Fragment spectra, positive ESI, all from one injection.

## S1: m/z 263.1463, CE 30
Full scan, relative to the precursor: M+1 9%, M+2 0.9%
[90.0554]=10 C3H8NO2+ / [132.0769]=100 C4H10N3O2+
Assignment: Composition C8H19N6O4+; not identified further. Class: Carboxylic acids and derivatives. (p = 1.00). Retention 420 s.

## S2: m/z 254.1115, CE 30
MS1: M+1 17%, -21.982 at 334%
[138.0161]=1 / [141.0736]=1 / [146.0714]=15 C8H8N3+ / [155.0428]=36 C4H8N2NaO3+ / [158.0716]=2 C9H8N3+ / [172.0873]=1 / [178.0721]=1 / [188.0822]=1 / [190.0720]=1 / [200.0822]=2 / [218.0921]=3 / [236.1031]=24 / [237.1601]=1 / [254.1118]=100 C9H17N3NaO4+ (precursor)
Assignment: C9H17N3NaO4+; most likely C9H17N3O4 as [M+Na]+. No structure assigned. Class: Carboxylic acids and derivatives. This ion alone may not settle the call. (p = 0.92). Retention 425 s.

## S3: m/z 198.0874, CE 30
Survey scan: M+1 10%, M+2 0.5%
[95.0605]=3 C5H7N2+ / [110.0712]=100 C5H8N3+ histidine immonium / [152.0819]=47 C7H10N3O+ / [156.0769]=49 C6H10N3O2+ / [180.0770]=12 C8H10N3O2+ / [198.0874]=34 C8H12N3O3+ (precursor)
Assignment: Putatively N-Acetylhistidine (C8H11N3O3, [M+H]+): CC(=O)NC(Cc1cnc[nH]1)C(=O)O. Retention 432 s.

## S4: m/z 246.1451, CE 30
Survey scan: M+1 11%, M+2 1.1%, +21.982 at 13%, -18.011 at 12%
[72.0809]=28 C4H10N+ / [83.0609]=26 C4H7N2+ / [84.0449]=26 C4H6NO+ / [86.0969]=3 / [101.0712]=6 C4H9N2O+ / [118.0863]=24 C5H12NO2+ / [138.0914]=2 / [155.1183]=3 / [182.1290]=13 C9H16N3O+ / [183.1131]=50 C9H15N2O2+ / [211.1073]=4 / [228.1346]=100 C10H18N3O3+ / [229.1186]=56 C10H17N2O4+ / [246.1457]=7 C10H20N3O4+ (precursor)
Assignment: C10H20N3O4+; most likely C10H19N3O4 as [M+H]+. No structure assigned. Class: Carboxylic acids and derivatives. (p = 1.00). Retention 417 s.
Possible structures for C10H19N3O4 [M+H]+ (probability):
  45% Glutaminyl-Valine, CC(C)C(NC(=O)C(N)CCC(N)=O)C(=O)O
  55% not listed

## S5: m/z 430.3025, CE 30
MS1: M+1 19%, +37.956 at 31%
[70.0651]=5 C4H8N+ / [72.0807]=3 C4H10N+ / [84.0813]=10 C5H10N+ / [86.0969]=48 C5H12N+ / [129.1022]=14 C6H13N2O+ / [130.0865]=10 C6H12NO2+ / [137.0460]=5 / [143.1180]=16 C7H15N2O+ / [147.1129]=17 C6H15N2O2+ / [171.1128]=5 / [204.1342]=4 C8H18N3O3+ / [242.1868]=2 C12H24N3O2+ / [260.1966]=9 C12H26N3O3+ / [430.3022]=100 C20H40N5O5+ (precursor)
Assignment: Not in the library, but it fragments like isoleucylisoleucyllysine (CCC(C)C(N)C(=O)NC(C(=O)NC(CCCCN)C(=O)O)C(C)CC) offset by +57.0215 = +C2H3NO. 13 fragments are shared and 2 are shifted. That gives C20H39N5O5 ([M+H]+). The link is tentative. Retention 431 s.

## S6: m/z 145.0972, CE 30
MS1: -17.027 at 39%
[56.0498]=38 C3H6N+ / [62.9292]=5 / [82.0656]=5 C5H8N+ / [100.0759]=100 C5H10NO+ / [103.9555]=5 / [121.9661]=23 / [128.0703]=3 / [145.0973]=25 C6H13N2O2+ (precursor)
Assignment: Composition C6H13N2O2+; not identified further. (p = 1.00). Retention 423 s.

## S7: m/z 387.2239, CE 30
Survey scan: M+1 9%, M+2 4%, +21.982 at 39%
[70.0652]=68 C4H8N+ / [72.0808]=9 C4H10N+ / [86.0966]=3 / [105.0699]=18 C8H9+ / [116.0704]=2 / [143.1180]=11 C7H15N2O+ / [171.1131]=4 / [199.1077]=3 / [203.1027]=8 C8H15N2O4+ / [217.1184]=100 C9H17N2O4+
Assignment: C17H31N4O6+; most likely C17H30N4O6 as [M+H]+. No structure assigned. Class: Polypeptides. (p = 1.00). Retention 428 s.
Possible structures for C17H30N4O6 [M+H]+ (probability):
  6% CCC(C)C(NC(=O)CN)C(=O)N1CCCC1C(=O)NC(C(=O)O)C(C)O (in silico)
  4% CC(C)CC(NC(=O)CN)C(=O)N1CCCC1C(=O)NC(C(=O)O)C(C)O (in silico)
  90% not listed

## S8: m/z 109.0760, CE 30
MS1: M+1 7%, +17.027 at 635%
[55.0546]=1 / [65.0388]=1 / [67.0417]=4 / [68.0496]=28 C4H6N+ / [80.0498]=1 C5H6N+ / [81.0579]=1 / [82.0656]=6 C5H8N+ / [109.0760]=100 C6H9N2+ (precursor)
Assignment: Composition C6H9N2+; not identified further. Possibly formed in the source. (p = 1.00). Retention 421 s.

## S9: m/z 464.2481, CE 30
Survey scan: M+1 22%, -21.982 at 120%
[70.0653]=2 C4H8N+ / [72.0807]=1 C4H10N+ / [84.0812]=3 C5H10N+ / [86.0970]=3 C5H12N+ / [120.0808]=1 C8H10N+ / [138.0527]=5 C5H9NNaO2+ / [169.0585]=1 C5H10N2NaO3+ / [177.1021]=1 C10H13N2O+ / [239.1370]=10 C10H20N2NaO3+ / [266.1115]=2 C10H17N3NaO4+ / [336.1896]=17 C15H27N3NaO4+ / [419.2271]=19 C19H32N4NaO5+ / [447.2234]=3 / [464.2474]=100 C20H35N5NaO6+ (precursor)
Assignment: C20H35N5NaO6+; most likely C20H35N5O6 as [M+Na]+. No structure assigned. (p = 0.99). Retention 427 s.

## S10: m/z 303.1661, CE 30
[72.0808]=6 C4H10N+ / [83.0609]=3 / [110.0712]=100 C5H8N3+ / [129.0658]=3 / [138.0663]=6 C6H8N3O+ / [147.0766]=4 C5H11N2O3+ / [156.0768]=7 C6H10N3O2+ / [157.0973]=4 / [204.0980]=3 / [212.1185]=3 / [228.1345]=2 / [257.1396]=7 / [285.1348]=15
Assignment: C12H23N4O5+; most likely C12H22N4O5 as [M+H]+. No structure assigned. (p = 0.94). Retention 430 s.

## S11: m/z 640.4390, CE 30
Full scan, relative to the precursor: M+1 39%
[70.0652]=19 C4H8N+ / [72.0807]=5 C4H10N+ / [84.0812]=7 C5H10N+ / [86.0969]=44 C5H12N+ / [129.1023]=7 C6H13N2O+ / [143.1180]=22 C7H15N2O+ / [147.1129]=10 C6H15N2O2+ / [171.1129]=42 C8H15N2O2+ / [226.1549]=6 C11H20N3O2+ / [244.1656]=46 C11H22N3O3+ / [284.1969]=22 C14H26N3O3+ / [357.2498]=5 C17H33N4O4+ / [397.2800]=7 C18H35N7O3+• / [640.4393]=100 C31H58N7O7+ (precursor)
Assignment: C31H58N7O7+; most likely C31H57N7O7 as [M+H]+. No structure assigned. (p = 0.99). Retention 431 s.

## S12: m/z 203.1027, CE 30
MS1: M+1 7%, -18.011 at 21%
[70.0652]=7 C4H8N+ / [95.0607]=9 C5H7N2+ / [96.0684]=9 / [109.0760]=16 C6H9N2+ / [121.0759]=3 / [123.0554]=7 C6H7N2O+ / [125.0710]=67 C6H9N2O+ / [137.0710]=6 C7H9N2O+ / [139.0865]=8 C7H11N2O+ / [144.0658]=3 / [155.0816]=50 C7H11N2O2+ / [167.0817]=100 C8H11N2O2+ / [185.0923]=60 C8H13N2O3+ / [203.1020]=16 C8H15N2O4+ (precursor)
Assignment: Composition C8H15N2O4+; not identified further. Class: Azoles. (p = 1.00). Retention 425 s.

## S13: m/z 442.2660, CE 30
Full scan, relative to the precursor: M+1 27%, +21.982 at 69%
[70.0652]=29 C4H8N+ / [72.0808]=9 C4H10N+ / [130.0501]=4 C5H8NO3+ / [147.0766]=20 C5H11N2O3+ / [171.1494]=5 C9H19N2O+ / [199.1443]=2 / [227.1030]=5 C10H15N2O4+ / [244.1294]=100 C10H18N3O4+
Assignment: C20H36N5O6+; most likely C20H35N5O6 as [M+H]+. No structure assigned. (p = 0.99). Retention 425 s.
Possible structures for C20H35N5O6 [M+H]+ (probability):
  17% CC(C)C(N)C(=O)NC(C(=O)N1CCCC1C(=O)NC(CCC(N)=O)C(=O)O)C(C)C (in silico)
  3% CCC(C)C(NC(=O)C(C)(C)N)C(=O)N1CCCC1C(=O)NC(CCC(N)=O)C(=O)O (in silico)
  80% not listed

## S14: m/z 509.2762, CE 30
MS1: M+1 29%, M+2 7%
[58.0654]=2 C3H8N+ / [72.0809]=2 C4H10N+ / [84.0813]=4 C5H10N+ / [112.1121]=19 C7H14N+ / [129.1387]=25 C7H17N2+ / [155.1178]=2 C8H15N2O+ / [265.0493]=2 C16H9O4+ / [281.0802]=2 C17H13O4+ / [307.0600]=7 C18H11O5+ / [364.1180]=26 C21H18NO5+ / [366.1338]=2 C21H20NO5+ / [435.1919]=8 C25H27N2O5+ / [492.2489]=3 C28H34N3O5+ / [509.2763]=100 C28H37N4O5+ (precursor)
Assignment: C28H37N4O5+; most likely C28H36N4O5 as [M+H]+. No structure assigned. (p = 0.98). Retention 422 s.

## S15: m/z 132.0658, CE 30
[68.0495]=4 / [86.0604]=12 C4H8NO+ / [87.0557]=3 / [90.0553]=100 C3H8NO2+ / [114.0661]=3
Assignment: C5H10NO3+; most likely C5H9NO3 as [M+H]+. No structure assigned. (p = 0.99). Retention 428 s.
Possible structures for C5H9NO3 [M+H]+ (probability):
  28% N-acetylalanine, CC(=O)NC(C)C(=O)O
  72% not listed

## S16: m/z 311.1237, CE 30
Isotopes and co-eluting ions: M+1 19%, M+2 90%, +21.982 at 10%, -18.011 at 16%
[84.0449]=15 C4H6NO+ / [102.0551]=5 C4H8NO2+ / [119.0491]=4 / [136.0758]=100 C8H10NO+ / [148.0604]=8 / [165.0547]=10 C9H9O3+ / [182.0813]=17 C9H12NO3+ / [247.1078]=18 C13H15N2O3+ / [265.1251]=3 / [276.0884]=5 / [293.1119]=24 / [311.1243]=24 C14H19N2O6+ (precursor)
Assignment: Tentative: alpha-Glutamyl-Tyrosine (C14H18N2O6, [M+H]+), NC(CCC(=O)O)C(O)=NC(Cc1ccc(O)cc1)C(=O)O, or a close isomer. Class: Organic acids and derivatives > Carboxylic acids and derivatives. Retention 429 s.

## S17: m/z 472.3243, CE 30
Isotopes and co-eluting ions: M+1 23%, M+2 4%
[60.0559]=2 / [70.0652]=8 C4H8N+ / [72.0808]=3 C4H10N+ / [86.0969]=22 C5H12N+ / [115.0865]=2 C5H11N2O+ / [116.0708]=3 C5H10NO2+ / [156.1133]=6 C7H14N3O+ / [157.1337]=14 C8H17N2O+ / [158.0925]=5 C6H12N3O2+ / [175.1191]=13 C6H15N4O2+ / [185.1285]=5 / [203.1028]=3 C8H15N2O4+ / [271.1765]=5 C12H23N4O3+ / [472.3243]=100 C21H42N7O5+ (precursor)
Assignment: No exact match. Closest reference: leucylleucylarginine, CC(C)CC(N)C(=O)NC(CC(C)C)C(=O)NC(CCCN=C(N)N)C(=O)O ([M+H]+ 401.2871), shifted by +71.0371 (+C3H5NO). 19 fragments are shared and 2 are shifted. That gives C21H41N7O5 ([M+H]+). Treat the relationship as a lead only. Retention 433 s.

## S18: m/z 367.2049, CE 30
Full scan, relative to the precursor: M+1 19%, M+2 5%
[84.0813]=70 C5H10N+ / [130.0864]=40 C6H12NO2+ / [188.0709]=2 / [229.0981]=2 / [238.1262]=40 C13H20NOS+ / [322.1861]=2 / [349.1397]=3 / [367.2051]=100 C19H31N2O3S+ (precursor)
Assignment: Ion formula probably C19H31N2O3S+. (p = 0.62). Retention 422 s.

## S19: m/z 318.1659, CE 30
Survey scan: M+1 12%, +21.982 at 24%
[55.0545]=5 C4H7+ / [72.0808]=100 C4H10N+ / [84.0450]=8 C4H6NO+ / [86.0969]=32 C5H12N+ / [90.0552]=12 C3H8NO2+ / [102.0552]=15 C4H8NO2+ / [143.1178]=4 / [155.0818]=4 C7H11N2O2+ / [183.1132]=5 C9H15N2O2+ / [201.0877]=39 C8H13N2O4+ / [201.1233]=59 C9H17N2O3+ / [219.0982]=12 C8H15N2O5+ / [229.1185]=80 C10H17N2O4+ / [318.1660]=10 C13H24N3O6+ (precursor)
Assignment: C13H24N3O6+; most likely C13H23N3O6 as [M+H]+. No structure assigned. (p = 0.97). Retention 430 s.

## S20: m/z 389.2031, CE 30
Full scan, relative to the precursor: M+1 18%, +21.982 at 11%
[72.0810]=20 C4H10N+ / [83.0608]=21 C4H7N2+ / [84.0449]=48 C4H6NO+ / [86.0969]=75 C5H12N+ / [132.0769]=21 C4H10N3O2+ / [132.1019]=76 C6H14NO2+ / [148.0607]=24 C5H10NO4+ / [195.0762]=17 C9H11N2O3+ / [197.1295]=16 C10H17N2O2+ / [212.1035]=44 C9H14N3O3+ / [241.0822]=22 C10H13N2O5+ / [258.1089]=27 C10H16N3O5+ / [371.1929]=100 C16H27N4O6+ / [389.2033]=15 C16H29N4O7+ (precursor)
Assignment: C16H29N4O7+; most likely C16H28N4O7 as [M+H]+. No structure assigned. (p = 0.96). Retention 419 s.
Possible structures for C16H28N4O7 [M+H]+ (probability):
  34% Gln-Glu-Leu, CC(C)CC(NC(=O)C(CCC(=O)O)NC(=O)C(N)CCC(N)=O)C(=O)O
  9% Gln-Glu-Ile, CCC(C)C(NC(=O)C(CCC(=O)O)NC(=O)C(N)CCC(N)=O)C(=O)O
  8% Glu-Gln-Leu, CC(C)CC(NC(=O)C(CCC(N)=O)NC(=O)C(N)CCC(=O)O)C(=O)O
  49% not listed

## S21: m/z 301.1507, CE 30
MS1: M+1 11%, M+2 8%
[56.0497]=2 C3H6N+ / [70.0652]=7 C4H8N+ / [71.0491]=1 C4H7O+ / [74.0600]=5 C3H8NO+ / [116.0709]=5 C5H10NO2+ / [144.0770]=6 C5H10N3O2+ / [158.0812]=4 C7H12NO3+ / [196.1083]=23 C9H14N3O2+ / [198.1240]=2 C9H16N3O2+ / [214.1187]=2 C9H16N3O3+ / [242.1134]=3 C10H16N3O4+ / [259.1400]=11 C10H19N4O4+ / [283.1402]=6 C12H19N4O4+ / [301.1505]=100 C12H21N4O5+ (precursor)
Assignment: C12H21N4O5+; most likely C12H20N4O5 as [M+H]+. No structure assigned. Class: Carboxylic acids and derivatives. (p = 0.89). Retention 418 s.
Possible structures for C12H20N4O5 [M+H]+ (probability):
  15% CC(=O)NC(CCCN=C1NC(=O)C(C)(CO)N1)C(=O)O (in silico)
  85% not listed

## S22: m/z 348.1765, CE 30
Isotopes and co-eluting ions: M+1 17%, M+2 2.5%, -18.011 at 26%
[74.0600]=57 C3H8NO+ / [86.0969]=75 C5H12N+ / [132.1020]=25 C6H14NO2+ / [140.0708]=24 C7H10NO2+ / [171.0763]=28 C7H11N2O3+ / [189.0871]=38 C7H13N2O4+ / [201.1234]=100 C9H17N2O3+ / [203.1027]=61 C8H15N2O4+ / [217.0819]=78 C8H13N2O5+ / [229.1183]=41 C10H17N2O4+ / [231.0978]=96 C9H15N2O5+ / [247.1292]=24 C10H19N2O5+ / [330.1641]=24 / [348.1742]=23 C14H26N3O7+ (precursor)
Assignment: C14H26N3O7+; most likely C14H25N3O7 as [M+H]+. No structure assigned. (p = 1.00). Retention 432 s.

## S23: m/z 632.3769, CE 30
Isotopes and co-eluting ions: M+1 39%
[70.0652]=45 C4H8N+ / [84.0812]=18 C5H10N+ / [120.0808]=12 C8H10N+ / [129.1023]=17 C6H13N2O+ / [130.0500]=8 C5H8NO3+ / [147.0766]=30 C5H11N2O3+ / [217.1338]=40 C13H17N2O+ / [224.1762]=3 C12H22N3O+ / [245.1287]=15 C14H17N2O2+ / [277.1181]=5 C14H17N2O4+ / [294.1451]=19 C14H20N3O4+ / [391.1977]=71 C19H27N4O5+ / [504.2812]=9 C25H38N5O6+ / [632.3773]=100 C31H50N7O7+ (precursor)
Assignment: C31H50N7O7+; most likely C31H49N7O7 as [M+H]+. No structure assigned. Class: Polypeptides. (p = 0.91). Retention 426 s.

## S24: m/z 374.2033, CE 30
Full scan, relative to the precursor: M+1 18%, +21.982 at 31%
[72.0808]=11 C4H10N+ / [86.0969]=87 C5H12N+ / [87.0557]=26 C3H7N2O+ / [110.0236]=10 C5H4NO2+ / [147.1128]=11 C6H15N2O2+ / [156.0292]=29 C6H6NO4+ / [157.1337]=60 C8H17N2O+ / [172.0720]=9 C6H10N3O3+ / [173.0559]=40 C6H9N2O4+ / [185.1286]=33 C9H17N2O2+ / [190.0823]=100 C6H12N3O4+ / [299.1714]=14 C13H23N4O4+ / [357.1771]=8 C15H25N4O6+ / [374.2027]=9 C15H28N5O6+ (precursor)
Assignment: C15H28N5O6+; most likely C15H27N5O6 as [M+H]+. No structure assigned. (p = 1.00). Retention 429 s.

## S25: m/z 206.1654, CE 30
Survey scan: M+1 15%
[60.0446]=10 / [61.0480]=3 / [72.0808]=100 C4H10N+ / [73.0842]=2 / [118.0864]=3 / [119.0899]=5 / [135.0917]=95 C8H11N2+ / [160.1166]=6 / [206.1653]=80 C12H20N3+ (precursor)
Assignment: Composition C12H20N3+; not identified further. (p = 0.96). Retention 421 s.

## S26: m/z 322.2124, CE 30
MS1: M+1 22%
[72.0808]=45 C4H10N+ / [84.0814]=2 / [86.0970]=3 / [100.0760]=4 / [112.1118]=3 / [129.1385]=4 / [145.0284]=15 C9H5O2+ / [146.1653]=6 C7H20N3+ / [177.0548]=100 C10H9O3+ / [234.1126]=79 C13H16NO3+ / [251.1389]=12 C13H19N2O3+ / [262.1173]=2 / [305.1860]=61 C17H25N2O3+ / [322.2127]=94 C17H28N3O3+ (precursor)
Assignment: C17H28N3O3+; most likely C17H27N3O3 as [M+H]+. No structure assigned. Class: Phenols. (p = 0.99). Retention 415 s.
Possible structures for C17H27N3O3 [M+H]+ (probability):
  18% COc1cc(C=CC(=O)NCCCNCCCCN)ccc1O (in silico)
  16% COc1cc(C=CC(=O)NCCCCNCCCN)ccc1O
  66% not listed

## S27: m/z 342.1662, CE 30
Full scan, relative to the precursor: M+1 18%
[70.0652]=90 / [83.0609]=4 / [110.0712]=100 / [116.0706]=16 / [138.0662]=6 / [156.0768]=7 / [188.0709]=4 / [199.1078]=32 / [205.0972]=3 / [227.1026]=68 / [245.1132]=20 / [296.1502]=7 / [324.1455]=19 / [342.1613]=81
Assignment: Unknown. Retention 432 s.

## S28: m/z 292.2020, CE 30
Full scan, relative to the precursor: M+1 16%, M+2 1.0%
[72.0808]=55 C4H10N+ / [112.1120]=3 C7H14N+ / [129.1389]=4 / [146.1654]=4 / [147.0442]=60 C9H7O2+ / [204.1021]=100 C12H14NO2+ / [221.1287]=12 C12H17N2O2+ / [275.1754]=67 C16H23N2O2+ / [292.2021]=76 C16H26N3O2+ (precursor)
Assignment: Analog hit: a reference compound | NCCCCNCCCNC(=O)C=Cc1ccccc1 | [M+H]+ | delta +15.9949 | +O. 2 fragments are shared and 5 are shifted. Ion C16H26N3O2+, neutral C16H25N3O2. Likely change: an extra oxygen (hydroxylated or oxidized form). Treat the relationship as a lead only. Retention 420 s.

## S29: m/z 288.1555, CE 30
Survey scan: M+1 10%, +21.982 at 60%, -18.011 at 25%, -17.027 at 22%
[70.0652]=96 C4H8N+ / [74.0600]=18 C3H8NO+ / [84.0446]=3 C4H6NO+ / [106.0858]=3 / [127.0863]=2 C6H11N2O+ / [153.1024]=6 C8H13N2O+ / [155.0817]=4 C7H11N2O2+ / [171.1129]=28 C8H15N2O2+ / [181.0970]=4 C9H13N2O2+ / [187.1078]=100 C8H15N2O3+ / [191.1032]=3 / [199.1078]=34 C9H15N2O3+ / [270.1454]=7 C12H20N3O4+ / [288.1553]=73 C12H22N3O5+ (precursor)
Assignment: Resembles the [M+H]+ spectrum of H-thr-pro-oh (CC(O)C(N)C(=O)N1CCCC1C(=O)O, m/z 217.1183); the precursor differs by +C3H5NO. 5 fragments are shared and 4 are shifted. Formula C12H21N3O5, [M+H]+. The formula is firmer than the structure. Retention 429 s.

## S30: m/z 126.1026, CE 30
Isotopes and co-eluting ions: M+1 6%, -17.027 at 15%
[68.0496]=6 C4H6N+ / [97.0763]=6 C5H9N2+ / [109.0760]=100 C6H9N2+ / [126.1027]=23 C6H12N3+ (precursor)
Assignment: C6H12N3+; most likely C6H11N3 as [M+H]+. No structure assigned. Class: Organonitrogen compounds. (p = 1.00). Retention 422 s.

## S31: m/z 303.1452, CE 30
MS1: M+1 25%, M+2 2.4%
[72.0808]=5 / [83.0608]=3 C4H7N2+ / [110.0712]=100 C5H8N3+ / [133.0608]=2 / [138.0663]=5 / [147.0764]=3 / [156.0770]=7 C6H10N3O2+ / [157.0973]=3 / [212.1178]=3 / [257.1400]=6 C14H17N4O+ / [285.1349]=14 C15H17N4O2+ / [303.1468]=33 C15H19N4O3+ (precursor)
Assignment: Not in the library, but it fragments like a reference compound (O=C(Cc1ccccc1)NC(Cc1cnc[nH]1)C(=O)O) offset by +29.0265 = +CH3N. (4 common, 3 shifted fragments) So [M+H]+ of C15H18N4O3. The scaffold is a hypothesis. Retention 431 s.

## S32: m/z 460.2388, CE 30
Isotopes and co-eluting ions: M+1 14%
[72.0809]=19 C4H10N+ / [86.0970]=56 C5H12N+ / [87.0559]=8 C3H7N2O+ / [88.0399]=9 C3H6NO2+ / [132.0769]=37 C4H10N3O2+ / [141.1023]=15 C7H13N2O+ / [155.1179]=17 C8H15N2O+ / [183.1132]=15 C9H15N2O2+ / [200.1396]=100 C9H18N3O2+ / [228.1347]=45 C10H18N3O3+ / [229.1194]=8 C10H17N2O4+ / [233.1148]=7 / [343.1617]=16 C14H23N4O6+ / [356.1826]=6 C16H26N3O6+
Assignment: C19H34N5O8+; most likely C19H33N5O8 as [M+H]+. No structure assigned. Class: Polypeptides. (p = 0.92). Retention 418 s.

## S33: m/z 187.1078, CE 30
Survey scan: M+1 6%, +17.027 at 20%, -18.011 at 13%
[70.0652]=41 C4H8N+ / [84.0449]=3 / [86.0968]=5 C5H12N+ / [102.0550]=3 / [116.0706]=100 C5H10NO2+ / [141.0660]=3 / [187.1079]=22 C8H15N2O3+ (precursor)
Assignment: Composition C8H15N2O3+; not identified further. Class: Carboxylic acids and derivatives. (p = 1.00) Co-elutes with S29, which gives this ion as a fragment: possibly formed in the source. Retention 431 s.

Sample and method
MS platform: Thermo Q Exactive HF hybrid Orbitrap
Preparation in this study: Intestinal content lysed in acetonitrile/methanol/ammonium bicarbonate, protein precipitated with methanol, MTBE liquid-liquid extraction, hydrophilic phase analysed by HILIC ( XBridge BEH Amide) on Q Exactive HF, positive mode.
Run type: pooled QC
Sample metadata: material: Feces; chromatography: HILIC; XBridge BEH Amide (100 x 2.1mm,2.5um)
Project: Short-term alterations in dietary amino acids override host genetic susceptibility and reveal mechanisms of Salmonella Typhimurium small intestine colonization
